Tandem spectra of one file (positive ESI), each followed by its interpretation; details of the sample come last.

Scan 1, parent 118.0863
large, over 30% | 118.086 [C5H12NO2+ (precursor)]
medium, 10 to 30% | 100.075 [C5H10NO+ (loss of H2O)], 101.059 [C5H9O2+ (loss of NH3)]
small, up to 10% | 83.049 [C5H7O+ (loss of H2O + NH3)]
-> Composition C5H12NO2+; not identified further. Estimated probability 1.00. tR 0.3 min.

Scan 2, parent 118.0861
large, over 30% | 101.060 [C5H9O2+ (loss of NH3)], 118.086 [C5H12NO2+ (precursor)]
medium, 10 to 30% | 100.076 [C5H10NO+ (loss of H2O)]
small, up to 10% | 83.050 [C5H7O+ (loss of H2O + NH3)], 102.064
-> Composition C5H12NO2+; not identified further. Estimated probability 1.00. tR 0.3 min.

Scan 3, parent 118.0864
large, over 30% | 101.060 [C5H9O2+ (loss of NH3)], 118.086 [C5H12NO2+ (precursor)]
medium, 10 to 30% | 100.076 [C5H10NO+ (loss of H2O)]
small, up to 10% | 83.049 [C5H7O+ (loss of H2O + NH3)], 102.067
-> Composition C5H12NO2+; not identified further. Estimated probability 1.00. tR 0.4 min.

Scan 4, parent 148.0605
large, over 30% | 84.045 [C4H6NO+ (loss of CH2O2 + H2O)], 102.055 [C4H8NO2+ (loss of CH2O2)], 130.050 [C5H8NO3+ (loss of H2O)], 148.060 [C5H10NO4+ (precursor)]
medium, 10 to 30% | 104.053, 130.086, 133.031
small, up to 10% | 84.082, 87.026, 87.046, 88.041, 101.059, 101.106, 102.090, 113.022, 119.016, 124.055, 126.077, 131.053, 131.079, 137.037, 146.093
-> Best structure, with high confidence: glutamic acid, NC(CCC(=O)O)C(=O)O (C5H9NO4, [M+H]+). Likely class: Carboxylic acids and derivatives. Estimated probability 0.94. tR 0.4 min.
Possible structures for C5H9NO4 [M+H]+ (probability): glutamic acid, NC(CCC(=O)O)C(=O)O (94%); none of these (6%)

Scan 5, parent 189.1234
large, over 30% | 118.086 [C5H12NO2+ (loss of C3H5NO)], 189.122 [C8H17N2O3+ (precursor)]
medium, 10 to 30% | 130.087 [C6H12NO2+ (loss of C2H5NO)], 143.117
small, up to 10% | 84.081 [C5H10N+], 86.098, 97.030, 102.064, 116.071 [C5H10NO2+ (loss of C3H7NO)], 121.052 [C7H7NO+•], 126.091 [C7H12NO+ (loss of CH5NO2)], 128.072, 128.107 [C7H14NO+ (loss of CH3NO2)], 129.102 [C6H13N2O+ (loss of C2H4O2)], 130.051 [C5H8NO3+ (loss of C3H9N)], 142.088, 142.123, 144.066 [C6H10NO3+ (loss of C2H7N)], 148.058, 150.041, 153.021, 161.112, 170.116, 171.073, 172.096 [C8H14NO3+ (loss of NH3)], 173.062, 173.094, 175.995
-> C8H17N2O3+; most likely C8H16N2O3 as [M+H]+. No structure assigned. Likely class: Carboxylic acids and derivatives. Estimated probability 0.90. tR 0.4 min.
Possible structures for C8H16N2O3 [M+H]+ (probability): 2-(3-aminopropanoylamino)-3-methylbutanoic acid, CC(C)C(NC(=O)CCN)C(=O)O (7%); Ala-Val, CC(N)C(=O)NC(C(=O)O)C(C)C (4%); none of these (89%)

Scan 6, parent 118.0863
large, over 30% | 118.085 [C5H12NO2+ (precursor)]
medium, 10 to 30% | 100.075 [C5H10NO+ (loss of H2O)], 101.059 [C5H9O2+ (loss of NH3)]
small, up to 10% | 103.054
-> Composition C5H12NO2+; not identified further. Estimated probability 1.00. tR 0.4 min.

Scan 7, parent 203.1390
large, over 30% | 86.097 [C5H12N+], 132.101 [C6H14NO2+ (loss of C3H5NO)], 203.138 [C9H19N2O3+ (precursor)]
medium, 10 to 30% | 86.082, 126.055 [C6H8NO2+ (loss of C3H11NO)], 130.047, 138.054, 144.066, 157.133 [C8H17N2O+ (loss of CH2O2)], 158.112, 186.074
small, up to 10% | 83.014, 91.028, 97.064 [C6H9O+], 98.096 [C6H12N+], 118.084, 124.066, 127.057, 130.069, 133.108, 139.056, 146.011, 160.098, 166.044, 176.070, 180.103, 184.072, 194.035
-> C9H19N2O3+; most likely C9H18N2O3 as [M+H]+. No structure assigned. Likely class: Carboxylic acids and derivatives. Estimated probability 0.95. tR 0.5 min.
Possible structures for C9H18N2O3 [M+H]+ (probability): Ala-Ile, CCC(C)C(NC(=O)C(C)N)C(=O)O (22%); Ala-Leu, CC(C)CC(NC(=O)C(C)N)C(=O)O (17%); none of these (61%)

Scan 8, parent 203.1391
large, over 30% | 86.096 [C5H12N+], 132.102 [C6H14NO2+ (loss of C3H5NO)], 203.140 [C9H19N2O3+ (precursor)]
medium, 10 to 30% | 126.054 [C6H8NO2+ (loss of C3H11NO)], 130.083, 157.134 [C8H17N2O+ (loss of CH2O2)], 158.116
small, up to 10% | 96.046, 100.038 [C4H6NO2+], 102.047 [C8H6+•], 114.052, 127.039, 138.035, 141.097, 144.064, 148.060, 148.091, 156.068, 158.927, 159.056, 167.092, 173.023, 175.121, 177.000, 185.129, 186.126, 187.108 [C8H15N2O3+ (loss of CH4)], 193.044
-> C9H19N2O3+; most likely C9H18N2O3 as [M+H]+. No structure assigned. Likely class: Carboxylic acids and derivatives. Estimated probability 0.94. tR 0.6 min.
Possible structures for C9H18N2O3 [M+H]+ (probability): Ala-Ile, CCC(C)C(NC(=O)C(C)N)C(=O)O (42%); Ala-Leu, CC(C)CC(NC(=O)C(C)N)C(=O)O (13%); none of these (45%)

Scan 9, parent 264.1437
large, over 30% | 132.102 [C6H14NO2+], 200.128 [C10H18NO3+ (loss of CH2O2 + H2O)], 228.124, 246.134 [C11H20NO5+ (loss of H2O)], 264.147 [C11H22NO6+ (precursor)]
medium, 10 to 30% | 86.100, 109.042, 114.064, 114.076, 131.055, 166.089, 172.986, 182.118, 218.061, 218.138 [C10H20NO4+ (loss of CH2O2)]
small, up to 10% | 100.079, 120.045, 122.067, 129.103, 133.031, 137.045 [C4H9O5+], 140.071 [C7H10NO2+], 145.068, 183.028, 228.074, 232.151, 235.069, 243.201
-> Composition C11H22NO6+; not identified further. Estimated probability 0.93. tR 0.6 min.

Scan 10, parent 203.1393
large, over 30% | 86.096 [C5H12N+], 132.102 [C6H14NO2+ (loss of C3H5NO)], 203.140 [C9H19N2O3+ (precursor)]
medium, 10 to 30% | 157.133 [C8H17N2O+ (loss of CH2O2)]
small, up to 10% | 75.075, 84.081 [C5H10N+], 87.099, 112.843, 119.040, 128.073, 129.136, 132.956, 132.974, 133.109, 134.106, 136.076 [C8H10NO+ (loss of CH9NO2)], 138.061, 158.079, 158.110, 160.977, 166.088, 174.128, 175.123, 176.083, 178.130, 184.100, 184.129, 185.132
-> C9H19N2O3+; most likely C9H18N2O3 as [M+H]+. No structure assigned. Likely class: Carboxylic acids and derivatives. Estimated probability 0.95. tR 0.6 min.
Possible structures for C9H18N2O3 [M+H]+ (probability): Ala-Leu, CC(C)CC(NC(=O)C(C)N)C(=O)O (35%); H-Beta-Ala-Leu-OH, CC(C)CC(NC(=O)CCN)C(=O)O (19%); Ala-Ile, CCC(C)C(NC(=O)C(C)N)C(=O)O (19%); none of these (27%)

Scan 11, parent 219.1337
large, over 30% | 132.101 [C6H14NO2+ (loss of C3H5NO2)], 173.129 [C8H17N2O2+ (loss of CH2O2)], 219.133 [C9H19N2O4+ (precursor)]
medium, 10 to 30% | 86.097 [C5H12N+], 201.123 [C9H17N2O3+ (loss of H2O)]
small, up to 10% | 84.079, 87.082, 118.982, 119.090, 120.082, 124.050, 128.051, 135.065 [C5H11O4+ (loss of C4H8N2)], 148.058, 159.074, 172.138, 173.084, 173.155, 174.129, 178.055, 184.096, 190.111, 196.919, 202.015, 202.055, 202.103, 203.122, 217.102
-> C9H19N2O4+; most likely C9H18N2O4 as [M+H]+. No structure assigned. Likely class: Carboxylic acids and derivatives. Estimated probability 0.97. tR 1.1 min.
Possible structures for C9H18N2O4 [M+H]+ (probability): Serylleucine, CC(C)CC(NC(=O)C(N)CO)C(=O)O (20%); CC(C)CC(NC(=O)C(O)CN)C(=O)O (7%); none of these (73%)

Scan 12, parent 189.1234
large, over 30% | 86.096 [C5H12N+], 132.102 [C6H14NO2+ (loss of C2H3NO)], 143.117 [C7H15N2O+ (loss of CH2O2)], 189.123 [C8H17N2O3+ (precursor)]
small, up to 10% | 84.080, 101.065, 118.086, 119.941, 126.026, 132.071, 133.104, 143.062, 143.087, 144.117, 149.984, 155.106, 159.970, 165.084, 171.116, 172.115, 175.085, 178.998
-> C8H17N2O3+; most likely C8H16N2O3 as [M+H]+. No structure assigned. Likely class: Carboxylic acids and derivatives. Estimated probability 0.98. tR 1.3 min.
Possible structures for C8H16N2O3 [M+H]+ (probability): Gly-Ile, CCC(C)C(NC(=O)CN)C(=O)O (17%); none of these (83%)

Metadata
Species: Mus musculus
Acquired on: maXis
Preparation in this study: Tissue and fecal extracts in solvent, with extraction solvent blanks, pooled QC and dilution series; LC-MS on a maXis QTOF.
Material: cecum
Treatment: saline control
Data set: CalTech murine model autism study
